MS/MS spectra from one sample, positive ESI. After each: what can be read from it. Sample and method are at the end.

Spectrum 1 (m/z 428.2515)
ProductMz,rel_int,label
70.0656,372,C4H8N+
86.0967,78,C5H12N+
130.0501,62,C5H8NO3+
147.0767,291,C5H11N2O3+
157.1339,87,C8H17N2O+
227.1033,71,C10H15N2O4+
244.1297,1000,C10H18N3O4+
What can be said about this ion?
Ion C19H34N5O6+, likely [M+H]+ of C19H33N5O6; structure open. Class: Polypeptides. tR 83 s.
Ranked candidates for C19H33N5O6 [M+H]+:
CCC(C)C(NC(=O)C(C)N)C(=O)N1CCCC1C(=O)NC(CCC(N)=O)C(=O)O (in silico) 0.10
CC(C)CC(NC(=O)C(C)N)C(=O)N1CCCC1C(=O)NC(CCC(N)=O)C(=O)O (in silico) 0.07
none of these 0.83

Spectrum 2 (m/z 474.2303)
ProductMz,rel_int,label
59.0309,49,
60.0562,82,
70.0655,404,C4H8N+
84.0811,53,C5H10N+
86.0603,376,C4H8NO+
86.0968,99,C5H12N+
115.0866,67,C5H11N2O+
116.0710,107,C5H10NO2+
129.1025,75,C6H13N2O+
143.0816,138,C6H11N2O2+
158.0922,129,C6H12N3O2+
159.0766,105,C6H11N2O3+
171.0766,200,C7H11N2O3+
175.1192,427,C6H15N4O2+
225.1329,56,C9H21O6+
474.2311,1000,C18H32N7O8+ precursor
Identity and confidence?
The ion is C18H32N7O8+. tR 84 s.

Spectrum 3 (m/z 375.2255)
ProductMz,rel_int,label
55.0548,33,
70.0657,23,
72.0812,1000,C4H10N+
86.0967,404,C5H12N+
106.0500,26,
129.1024,184,C6H13N2O+
143.1181,95,C7H15N2O+
157.0978,93,C7H13N2O2+
171.1132,198,C8H15N2O2+
187.1076,24,
205.1189,165,C8H17N2O4+
225.1602,92,C12H21N2O2+
244.1289,33,
262.1407,28,
270.1810,140,C13H24N3O3+
375.2255,36,C16H31N4O6+ precursor
Which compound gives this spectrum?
The ion is C16H31N4O6+. tR 85 s.

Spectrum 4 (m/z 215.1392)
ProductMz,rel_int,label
56.0501,74,C3H6N+
58.0657,92,C3H8N+
69.0704,22,
70.0655,47,C4H8N+
72.0814,20,
74.0604,70,C3H8NO+
84.0447,40,C4H6NO+
84.0812,30,
85.0399,36,
86.0967,324,C5H12N+
101.0712,59,C4H9N2O+
113.0711,88,C5H9N2O+
114.0916,52,C6H12NO+
126.1280,40,C8H16N+ (loss of C2H3NO3)
141.0661,89,C6H9N2O2+ (loss of C4H10O)
141.1025,564,C7H13N2O+ (loss of C3H6O2)
141.1387,159,C8H17N2+ (loss of C2H2O3)
142.1226,27,
152.1071,25,
153.1023,38,
169.1338,1000,C9H17N2O+ (loss of CH2O2)
171.1139,26,
172.0685,20,
187.1441,91,C9H19N2O2+ (loss of CO)
197.1287,496,C10H17N2O2+ (loss of H2O)
215.1396,402,C10H19N2O3+ precursor
Which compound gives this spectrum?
The ion is C10H19N2O3+. tR 87 s.

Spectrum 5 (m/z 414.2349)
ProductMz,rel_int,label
70.0656,400,C4H8N+
86.0967,61,C5H12N+
130.0502,58,C5H8NO3+
143.1182,98,C7H15N2O+
147.0767,305,C5H11N2O3+
183.1500,22,
227.1031,61,C10H15N2O4+
244.1297,1000,C10H18N3O4+
Best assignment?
Ion C18H32N5O6+, likely [M+H]+ of C18H31N5O6; structure open. tR 87 s.
Ranked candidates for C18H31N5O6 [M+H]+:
CC(C)CC(NC(=O)CN)C(=O)N1CCCC1C(=O)NC(CCC(N)=O)C(=O)O (in silico) 0.06
CCC(C)C(NC(=O)CN)C(=O)N1CCCC1C(=O)NC(CCC(N)=O)C(=O)O (in silico) 0.05
none of these 0.89

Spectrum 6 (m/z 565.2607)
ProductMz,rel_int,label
70.0656,1000,C4H8N+
73.9372,30,
116.0712,45,C5H10NO2+
136.0760,198,C8H10NO+
145.0610,120,C5H9N2O3+
147.0769,66,C5H11N2O3+
157.0977,279,C7H13N2O2+
185.0922,443,C8H13N2O3+
207.1134,152,C11H15N2O2+
224.1021,39,
234.1095,152,C8H16N3O5+
235.1081,69,C12H15N2O3+
242.1133,41,C10H16N3O4+
244.0944,59,
252.1278,34,
313.1515,117,C13H21N4O5+
322.3313,31,
331.1219,47,C7H19N6O9+
331.1617,958,C13H23N4O6+
495.3784,40,
What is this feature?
Ion C25H37N6O9+, likely [M+H]+ of C25H36N6O9; structure open. Class: Polypeptides. tR 90 s.
Ranked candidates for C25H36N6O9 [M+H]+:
CC(N)C(=O)NC(Cc1ccc(O)cc1)C(=O)N1CCCC1C(=O)NC(CO)C(=O)NCC(=O)NC(C)C(=O)O (in silico) 0.17
none of these 0.83

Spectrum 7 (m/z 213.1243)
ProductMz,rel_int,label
55.0549,28,
68.0499,45,C4H6N+
70.0655,56,C4H8N+
72.0812,872,C4H10N+
84.9600,105,
86.0603,123,C4H8NO+
86.0966,32,
100.0759,32,
110.0715,24,
114.0552,161,C5H8NO2+ (loss of C5H9NO)
122.0966,25,
125.9866,43,
135.0915,22,
139.1230,47,C8H15N2+ (loss of C2H2O3)
143.9968,37,
167.1181,84,C9H15N2O+ (loss of CH2O2)
172.1165,40,
177.1021,33,
185.1289,77,C9H17N2O2+ (loss of CO)
195.1131,54,C10H15N2O2+ (loss of H2O)
213.1237,1000,C10H17N2O3+ precursor
Annotation?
Ion C10H17N2O3+, likely [M+H]+ of C10H16N2O3; structure open. tR 91 s.
Ranked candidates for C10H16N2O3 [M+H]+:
CC(C)C1NC(=O)C2CC(O)CN2C1=O 0.24
CC(C)C1NC(=O)C2C(O)CCN2C1=O 0.09
CC(C)C1N=C(O)C2CCC(O)N2C1=O (in silico) 0.05
none of these 0.62

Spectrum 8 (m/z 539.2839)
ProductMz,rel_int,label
70.0656,761,C4H8N+
86.0604,122,C4H8NO+
110.9469,20,
127.0868,1000,C6H11N2O+
155.0817,403,C7H11N2O2+
171.0766,32,
176.0452,24,
196.1116,21,
211.1079,33,
215.1394,339,C10H19N2O3+
250.1181,53,C12H16N3O3+
268.1298,91,C12H18N3O4+
272.1649,20,
325.1513,47,C14H21N4O5+
385.2095,123,C17H29N4O6+
482.2651,32,
539.2882,166,C24H39N6O8+ precursor
Best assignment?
Ion C24H39N6O8+, likely [M+H]+ of C24H38N6O8; structure open. tR 92 s.
Ranked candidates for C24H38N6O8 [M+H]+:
CC(C)C(NC(=O)C1CCCN1C(=O)CNC(=O)C1CC(O)CN1C(=O)C1CCCN1C(=O)CN)C(=O)O (in silico) 0.15
none of these 0.85

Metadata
Species: Clostridium coccoides
MS platform: Q Exactive
Study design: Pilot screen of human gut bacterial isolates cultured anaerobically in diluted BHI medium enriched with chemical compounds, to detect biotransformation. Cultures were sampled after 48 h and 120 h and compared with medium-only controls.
Time: 120 h
Setting: anaerobic culture
Method: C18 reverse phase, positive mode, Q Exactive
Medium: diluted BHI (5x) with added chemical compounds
Extract: methanol-water (1:1)
Study: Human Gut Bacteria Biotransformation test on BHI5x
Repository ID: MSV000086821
